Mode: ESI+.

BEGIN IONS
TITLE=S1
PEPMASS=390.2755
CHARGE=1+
109.101 5 C8H13+
121.065 7 C8H9O+
136.088 12 C9H12O+•
137.096 12 C9H13O+
164.083 35 C10H12O2+•
165.091 100 C10H13O2+
205.122 7 C13H17O2+ (loss of C9H19N3O)
344.269 8 C21H34N3O+ (loss of CH2O2)
372.264 11 C22H34N3O2+ (loss of H2O)
390.275 78 C22H36N3O3+ (precursor)
END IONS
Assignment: Level 4: C22H35N3O3 | [M+H]+. Retention time: 8.1 min.

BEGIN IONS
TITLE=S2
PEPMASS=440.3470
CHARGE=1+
55.054 14 C4H7+
67.054 22 C5H7+
69.070 22 C5H9+
70.065 83 C4H8N+
81.070 23 C6H9+
95.085 21 C7H11+
113.071 58 C5H9N2O+
115.087 15 C5H11N2O+
159.076 100 C6H11N2O3+
423.320 48
END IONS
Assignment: [M+H]+ of FA 18:1 amide of citrulline, C24H45N3O4; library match, given at the level the spectrum supports. (N-acyl amide). Retention time: 8.1 min.

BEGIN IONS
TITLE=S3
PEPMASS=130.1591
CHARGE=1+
57.070 7 C4H9+ (loss of C4H11N)
74.024 4
74.096 8 C4H12N+ (loss of C4H8)
77.999 8
84.081 4
87.004 41
88.112 50 C5H14N+ (loss of C3H6)
96.009 3
113.964 7
130.159 100 C8H20N+ (precursor)
END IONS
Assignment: The ion is C8H20N+. Likely class: Organonitrogen compounds. Confidence 1.00. Retention time: 8.1 min.

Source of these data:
Species: Mus musculus
Instrument: Q Exactive
Study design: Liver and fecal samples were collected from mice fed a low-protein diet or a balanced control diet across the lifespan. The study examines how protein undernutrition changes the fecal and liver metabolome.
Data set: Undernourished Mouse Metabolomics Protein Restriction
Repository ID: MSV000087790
